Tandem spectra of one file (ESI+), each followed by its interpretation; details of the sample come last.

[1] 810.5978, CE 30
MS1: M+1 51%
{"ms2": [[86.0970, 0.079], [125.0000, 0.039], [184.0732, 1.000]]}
Ion C46H85NO8P+, likely [M+H]+ of C46H84NO8P; structure open. Class: Glycerophospholipids. Observed at 3.1 min.
Annotated peaks: m/z 86.0970 C5H12N+ | m/z 184.0732 C5H15NO4P+

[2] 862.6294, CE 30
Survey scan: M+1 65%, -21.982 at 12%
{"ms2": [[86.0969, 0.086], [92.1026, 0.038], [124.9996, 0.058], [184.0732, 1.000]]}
[M+H]+ of PC 42:6, C50H88NO8P (rule-based lipid annotation). Observed at 3.1 min.
Annotated peaks: m/z 86.0969 C5H12N+ | m/z 124.9996 C2H6O4P+ | m/z 184.0732 C5H15NO4P+

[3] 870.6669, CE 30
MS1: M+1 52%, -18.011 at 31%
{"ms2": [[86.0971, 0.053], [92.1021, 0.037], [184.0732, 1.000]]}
Not annotated. Observed at 3.1 min.

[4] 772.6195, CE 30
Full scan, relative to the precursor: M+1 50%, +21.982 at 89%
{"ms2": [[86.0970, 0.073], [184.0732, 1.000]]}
Level 3: PC O-36:2 | C44H86NO7P | [M+H]+. Only the total of carbons and double bonds is known. Observed at 3.1 min.
Annotated peaks: m/z 86.0970 C5H12N+ | m/z 184.0732 C5H15NO4P+

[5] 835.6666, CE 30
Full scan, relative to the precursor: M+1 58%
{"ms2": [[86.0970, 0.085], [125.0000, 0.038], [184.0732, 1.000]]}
The ion is C47H93N2NaO6P+. Class: Sphingolipids. This ion alone may not settle the call. Observed at 3.1 min.
Annotated peaks: m/z 86.0970 C5H12N+

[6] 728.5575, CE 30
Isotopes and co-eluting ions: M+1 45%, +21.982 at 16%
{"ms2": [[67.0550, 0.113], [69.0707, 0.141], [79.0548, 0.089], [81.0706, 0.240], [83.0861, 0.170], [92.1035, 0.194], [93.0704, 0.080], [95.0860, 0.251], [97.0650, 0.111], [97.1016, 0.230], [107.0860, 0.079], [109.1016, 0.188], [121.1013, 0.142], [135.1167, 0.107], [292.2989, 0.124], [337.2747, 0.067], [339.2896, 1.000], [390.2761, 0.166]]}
The ion is C41H79NO7P+. Class: Glycerophospholipids. Observed at 3.1 min.
Annotated peaks: m/z 67.0550 C5H7+ | m/z 69.0707 C5H9+ | m/z 79.0548 C6H7+ | m/z 81.0706 C6H9+ | m/z 83.0861 C6H11+ | m/z 93.0704 C7H9+ | m/z 95.0860 C7H11+ | m/z 97.0650 C6H9O+ | m/z 97.1016 C7H13+ | m/z 107.0860 C8H11+ | m/z 109.1016 C8H13+ | m/z 121.1013 C9H13+ | m/z 135.1167 C10H15+ | m/z 337.2747 C21H37O3+ | m/z 339.2896 C21H39O3+ | m/z 390.2761 C20H41NO4P+

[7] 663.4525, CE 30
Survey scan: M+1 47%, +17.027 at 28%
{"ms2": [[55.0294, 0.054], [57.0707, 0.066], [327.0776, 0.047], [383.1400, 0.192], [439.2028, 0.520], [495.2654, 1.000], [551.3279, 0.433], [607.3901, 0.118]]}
[M+H]+, C42H63O4P, CC(C)(C)c1ccc(OP(=O)(Oc2ccc(C(C)(C)C)cc2C(C)(C)C)Oc2ccc(C(C)(C)C)cc2C(C)(C)C)c(C(C)(C)C)c1, Tris(2,4-di-tert-butylphenyl)phosphate [level 2] A positional isomer or stereoisomer could give the same spectrum. Observed at 3.2 min.
Annotated peaks: m/z 439.2028 C26H32O4P+ | m/z 495.2654 C30H40O4P+ (C12H24 lost) | m/z 551.3279 C34H48O4P+ (C8H16 lost) | m/z 607.3901 C38H56O4P+ (C4H8 lost)

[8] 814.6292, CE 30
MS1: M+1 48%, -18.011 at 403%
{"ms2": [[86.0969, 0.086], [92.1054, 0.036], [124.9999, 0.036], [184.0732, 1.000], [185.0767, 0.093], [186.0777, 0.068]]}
phosphatidylcholine; PC 38:2; C46H88NO8P; [M+H]+. Observed at 3.2 min.
Annotated peaks: m/z 86.0969 C5H12N+ | m/z 184.0732 C5H15NO4P+

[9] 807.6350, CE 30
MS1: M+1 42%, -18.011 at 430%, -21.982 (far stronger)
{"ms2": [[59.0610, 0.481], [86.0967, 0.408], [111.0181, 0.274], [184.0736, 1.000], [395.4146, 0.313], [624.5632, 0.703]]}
The ion is C45H89N2NaO6P+. This ion alone may not settle the call. Observed at 3.2 min.
Annotated peaks: m/z 59.0610 C2H7N2+ | m/z 86.0967 C5H12N+

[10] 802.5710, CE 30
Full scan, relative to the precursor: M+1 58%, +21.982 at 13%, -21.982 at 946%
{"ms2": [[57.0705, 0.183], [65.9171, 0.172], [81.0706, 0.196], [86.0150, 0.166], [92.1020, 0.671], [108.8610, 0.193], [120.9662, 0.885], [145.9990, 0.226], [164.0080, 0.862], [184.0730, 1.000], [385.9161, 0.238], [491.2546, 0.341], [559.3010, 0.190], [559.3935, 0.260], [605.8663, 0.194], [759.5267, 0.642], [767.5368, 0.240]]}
The ion is C45H82NNaO7P+. This ion alone may not settle the call. Observed at 3.2 min.
Annotated peaks: m/z 57.0705 C4H9+ | m/z 81.0706 C6H9+ | m/z 145.9990 C2H6NNaO3P+ | m/z 164.0080 C2H8NNaO4P+ | m/z 491.2546 C25H41NaO6P+ | m/z 559.3935 C34H56O4P+

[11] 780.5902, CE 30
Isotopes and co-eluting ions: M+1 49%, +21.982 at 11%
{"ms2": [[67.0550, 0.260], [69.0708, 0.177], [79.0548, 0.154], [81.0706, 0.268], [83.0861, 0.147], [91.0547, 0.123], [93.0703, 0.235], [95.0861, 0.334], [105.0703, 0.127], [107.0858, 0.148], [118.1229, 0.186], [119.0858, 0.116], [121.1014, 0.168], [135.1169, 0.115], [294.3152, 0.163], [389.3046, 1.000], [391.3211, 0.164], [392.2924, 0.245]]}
The ion is C45H83NO7P+. Observed at 3.2 min.
Annotated peaks: m/z 67.0550 C5H7+ | m/z 69.0708 C5H9+ | m/z 79.0548 C6H7+ | m/z 81.0706 C6H9+ | m/z 83.0861 C6H11+ | m/z 91.0547 C7H7+ | m/z 93.0703 C7H9+ | m/z 95.0861 C7H11+ | m/z 105.0703 C8H9+ | m/z 107.0858 C8H11+ | m/z 118.1229 C6H16NO+ | m/z 119.0858 C9H11+ | m/z 121.1014 C9H13+ | m/z 135.1169 C10H15+ | m/z 294.3152 C20H40N+ | m/z 389.3046 C25H41O3+ | m/z 391.3211 C25H43O3+ | m/z 392.2924 C20H43NO4P+

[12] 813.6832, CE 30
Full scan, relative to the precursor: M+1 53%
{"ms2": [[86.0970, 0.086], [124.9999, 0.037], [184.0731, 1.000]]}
Fragments are those of a sphingomyelin. Mass fits SM 42:2;O2, C47H93N2O6P, as [M+H]+. Only the total of carbons and double bonds is known. Observed at 3.2 min.
Annotated peaks: m/z 86.0970 C5H12N+ | m/z 184.0731 C5H15NO4P+

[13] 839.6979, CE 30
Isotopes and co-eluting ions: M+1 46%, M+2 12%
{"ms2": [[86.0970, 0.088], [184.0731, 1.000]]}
sphingomyelin; SM 44:3;O2; C49H95N2O6P; [M+H]+. Observed at 3.2 min.
Annotated peaks: m/z 86.0970 C5H12N+ | m/z 184.0731 C5H15NO4P+

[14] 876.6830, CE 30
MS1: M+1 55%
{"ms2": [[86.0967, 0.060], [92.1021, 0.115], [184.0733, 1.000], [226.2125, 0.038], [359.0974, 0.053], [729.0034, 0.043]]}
Level 3: PC O-44:6 | C52H94NO7P | [M+H]+. Sum composition; the individual chains are not resolved. Observed at 3.2 min.
Annotated peaks: m/z 86.0967 C5H12N+ | m/z 184.0733 C5H15NO4P+

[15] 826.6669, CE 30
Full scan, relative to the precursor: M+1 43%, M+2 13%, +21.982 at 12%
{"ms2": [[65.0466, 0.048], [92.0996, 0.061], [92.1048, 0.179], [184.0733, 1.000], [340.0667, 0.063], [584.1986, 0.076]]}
ether phosphatidylcholine; PC O-40:3; C48H92NO7P; [M+H]+. Sum composition; the individual chains are not resolved. Observed at 3.3 min.
Annotated peaks: m/z 184.0733 C5H15NO4P+

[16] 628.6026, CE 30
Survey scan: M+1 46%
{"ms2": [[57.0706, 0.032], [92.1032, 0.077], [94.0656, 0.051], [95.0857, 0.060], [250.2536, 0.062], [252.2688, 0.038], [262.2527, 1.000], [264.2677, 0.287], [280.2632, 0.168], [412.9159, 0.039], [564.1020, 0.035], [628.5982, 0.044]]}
The ion is C42H78NO2+. Observed at 3.3 min.
Annotated peaks: m/z 94.0656 C6H8N+ | m/z 95.0857 C7H11+ | m/z 250.2536 C17H32N+ | m/z 262.2527 C18H32N+ | m/z 280.2632 C18H34NO+ | m/z 628.5982 C42H78NO2+ (precursor)

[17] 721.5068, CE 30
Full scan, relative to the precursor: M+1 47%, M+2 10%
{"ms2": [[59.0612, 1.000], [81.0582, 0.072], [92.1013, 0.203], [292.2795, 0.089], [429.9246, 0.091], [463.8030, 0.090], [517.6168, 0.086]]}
Unassigned. Observed at 3.3 min.

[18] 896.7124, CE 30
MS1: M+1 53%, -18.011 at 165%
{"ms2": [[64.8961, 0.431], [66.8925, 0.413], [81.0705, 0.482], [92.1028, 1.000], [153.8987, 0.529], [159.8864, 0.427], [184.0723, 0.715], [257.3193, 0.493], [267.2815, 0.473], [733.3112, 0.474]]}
No annotation. Observed at 3.3 min.

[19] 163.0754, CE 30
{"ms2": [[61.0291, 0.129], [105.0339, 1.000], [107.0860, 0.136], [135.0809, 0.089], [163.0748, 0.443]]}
The ion is C10H11O2+. Observed at 3.5 min.
Annotated peaks: m/z 61.0291 C2H5O2+ (C8H6 lost) | m/z 105.0339 C7H5O+ (C3H6O lost) | m/z 107.0860 C8H11+ (C2O2 lost) | m/z 135.0809 C9H11O+ (CO lost) | m/z 163.0748 C10H11O2+ (precursor)
Possible structures for C10H10O2 [M+H]+ (probability): Allyl benzoate, C=CCOC(=O)c1ccccc1 0.08 | Benzoylacetone, CC(=O)CC(=O)c1ccccc1 0.08 | 1-hexa-1,3,5-triynoxybutan-2-ol, C#CC#CC#COCC(O)CC 0.08 | 1-(7-methoxycyclohepta-1,3,4,6-tetraen-1-yl)ethanone, COC1=CC=C=CC=C1C(C)=O 0.07 | 3-methyl-2,4-benzodioxepine, CC1OC=c2ccccc2=CO1 0.05 | other 0.64

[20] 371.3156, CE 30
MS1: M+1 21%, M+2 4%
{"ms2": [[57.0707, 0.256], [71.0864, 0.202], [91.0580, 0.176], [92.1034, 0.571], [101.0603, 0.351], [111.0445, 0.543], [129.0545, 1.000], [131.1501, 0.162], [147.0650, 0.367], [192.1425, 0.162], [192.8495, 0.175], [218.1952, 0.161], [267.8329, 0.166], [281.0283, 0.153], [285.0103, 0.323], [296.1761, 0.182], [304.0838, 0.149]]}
The ion is C22H43O4+. Observed at 3.6 min.
Annotated peaks: m/z 57.0707 C4H9+ | m/z 71.0864 C5H11+ | m/z 101.0603 C5H9O2+ | m/z 111.0445 C6H7O2+ | m/z 129.0545 C6H9O3+ | m/z 147.0650 C6H11O4+

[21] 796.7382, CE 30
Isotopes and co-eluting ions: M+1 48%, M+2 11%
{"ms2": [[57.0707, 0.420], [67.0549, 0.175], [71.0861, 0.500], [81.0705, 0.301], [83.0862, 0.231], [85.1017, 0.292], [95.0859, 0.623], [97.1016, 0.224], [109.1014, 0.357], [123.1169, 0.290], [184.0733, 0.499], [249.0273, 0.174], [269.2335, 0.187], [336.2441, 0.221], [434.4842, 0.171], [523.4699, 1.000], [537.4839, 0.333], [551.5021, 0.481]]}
Level 3: TG 46:0 | C49H94O6 | [M+NH4]+. Observed at 3.7 min.
Annotated peaks: m/z 57.0707 C4H9+ | m/z 67.0549 C5H7+ | m/z 71.0861 C5H11+ | m/z 81.0705 C6H9+ | m/z 83.0862 C6H11+ | m/z 85.1017 C6H13+ | m/z 95.0859 C7H11+ | m/z 97.1016 C7H13+ | m/z 109.1014 C8H13+ | m/z 123.1169 C9H15+

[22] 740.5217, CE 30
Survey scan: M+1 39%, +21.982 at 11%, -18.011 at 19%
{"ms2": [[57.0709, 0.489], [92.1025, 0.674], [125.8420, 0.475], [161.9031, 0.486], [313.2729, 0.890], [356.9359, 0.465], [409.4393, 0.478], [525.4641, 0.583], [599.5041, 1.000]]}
Level 3: PE 36:4 | C41H74NO8P | [M+H]+. Sum composition; the individual chains are not resolved. Observed at 3.7 min.
Annotated peaks: m/z 57.0709 C4H9+ | m/z 599.5041 C39H67O4+ (C2H8NO4P lost)

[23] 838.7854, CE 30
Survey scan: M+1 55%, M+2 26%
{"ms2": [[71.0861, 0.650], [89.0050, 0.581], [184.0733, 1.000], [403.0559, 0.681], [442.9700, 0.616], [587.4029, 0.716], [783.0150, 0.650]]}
Unknown. Observed at 3.7 min.

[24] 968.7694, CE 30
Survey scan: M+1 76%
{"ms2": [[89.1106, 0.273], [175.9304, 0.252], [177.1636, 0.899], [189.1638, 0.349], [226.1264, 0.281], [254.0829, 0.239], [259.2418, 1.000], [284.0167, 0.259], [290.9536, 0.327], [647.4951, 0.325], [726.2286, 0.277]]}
The ion is C63H102NO6+. Observed at 3.7 min.
Annotated peaks: m/z 177.1636 C13H21+ | m/z 189.1638 C14H21+ | m/z 254.0829 C15H12NO3+ | m/z 259.2418 C19H31+ | m/z 647.4951 C42H65NO4+•

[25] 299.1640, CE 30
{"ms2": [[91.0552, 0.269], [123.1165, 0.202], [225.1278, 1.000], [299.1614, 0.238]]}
The ion is C19H23O3+. Possibly formed in the source. Observed at 3.7 min.
Annotated peaks: m/z 91.0552 C7H7+ | m/z 123.1165 C9H15+ (C10H8O3 lost) | m/z 225.1278 C16H17O+ (C3H6O2 lost)

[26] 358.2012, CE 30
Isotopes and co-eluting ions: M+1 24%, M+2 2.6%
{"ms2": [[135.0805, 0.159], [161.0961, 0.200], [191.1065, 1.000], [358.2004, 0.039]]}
[M+NH4]+, C21H24O4, c1(OCC2CO2)ccc(C(C)(C)c2ccc(OCC3CO3)cc2)cc1, Bisphenol A diglycidyl ether [level 2]. Observed at 3.8 min.
Annotated peaks: m/z 135.0805 C9H11O+ | m/z 161.0961 C11H13O+ (C10H15NO3 lost) | m/z 191.1065 C12H15O2+ from *C(C)(C)c1ccc(OCC2CO2)cc1 | m/z 358.2004 C21H28NO4+ (precursor)

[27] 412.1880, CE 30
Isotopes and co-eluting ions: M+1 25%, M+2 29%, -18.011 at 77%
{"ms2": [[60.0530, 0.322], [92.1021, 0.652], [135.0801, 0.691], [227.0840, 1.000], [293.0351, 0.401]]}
Best structure, with high confidence: CC(C)(c1ccc(OCC(O)CO)cc1)c1ccc(OCC(O)CCl)cc1 (C21H27ClO5, [M+NH4]+). Observed at 3.9 min.
Annotated peaks: m/z 135.0801 C9H11O+ | m/z 227.0840 C12H16ClO2+ from *C(C)(C)c1ccc(OCC(O)CCl)cc1
Possible structures for C21H27ClO5 [M+NH4]+ (probability): CC(C)(c1ccc(OCC(O)CO)cc1)c1ccc(OCC(O)CCl)cc1 0.96 | other 0.04

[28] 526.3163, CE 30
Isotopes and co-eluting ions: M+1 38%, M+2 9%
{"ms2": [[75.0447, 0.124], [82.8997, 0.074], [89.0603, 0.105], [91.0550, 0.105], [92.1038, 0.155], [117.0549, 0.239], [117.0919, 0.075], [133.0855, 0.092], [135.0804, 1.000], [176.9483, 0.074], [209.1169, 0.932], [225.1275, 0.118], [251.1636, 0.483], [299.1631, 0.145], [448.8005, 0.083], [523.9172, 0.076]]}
Ion C31H44NO6+, likely [M+NH4]+ of C31H40O6; structure open. Observed at 3.9 min.
Annotated peaks: m/z 75.0447 C3H7O2+ | m/z 91.0550 C7H7+ | m/z 117.0549 C5H9O3+ | m/z 117.0919 C6H13O2+ | m/z 135.0804 C9H11O+ | m/z 209.1169 C12H17O3+ | m/z 225.1275 C16H17O+
Possible structures for C31H40O6 [M+NH4]+ (probability): CC(C)OCC(O)COc1ccc(C(C)(C)c2ccc(OCC(O)COCc3ccccc3)cc2)cc1 (in silico) 0.21 | other 0.79

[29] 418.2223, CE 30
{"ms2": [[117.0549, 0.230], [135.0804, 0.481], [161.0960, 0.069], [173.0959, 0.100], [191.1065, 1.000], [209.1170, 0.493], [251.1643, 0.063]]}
Ion C23H32NO6+, likely [M+NH4]+ of C23H28O6; structure open. Class: Benzene and substituted derivatives. Observed at 4.0 min.
Annotated peaks: m/z 117.0549 C5H9O3+ | m/z 135.0804 C9H11O+ | m/z 161.0960 C11H13O+ | m/z 173.0959 C12H13O+ | m/z 191.1065 C12H15O2+ | m/z 209.1170 C12H17O3+ | m/z 251.1643 C15H23O3+ (C8H9NO3 lost)
Possible structures for C23H28O6 [M+NH4]+ (probability): CC(=O)OCC(O)COc1ccc(C(C)(C)c2ccc(OCC3CO3)cc2)cc1 0.48 | CC(=O)OC(CO)COc1ccc(C(C)(C)c2ccc(OCC3CO3)cc2)cc1 (in silico) 0.05 | other 0.47

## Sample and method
Organism or sample type: Homo sapiens
Acquired on: Thermo Q Exactive Orbitrap
Method: lipidomics, positive mode
Material: cultured CD34+-derived reticulocytes
Extract: MeOH:MeCN:H2O (5:3:2)
Study: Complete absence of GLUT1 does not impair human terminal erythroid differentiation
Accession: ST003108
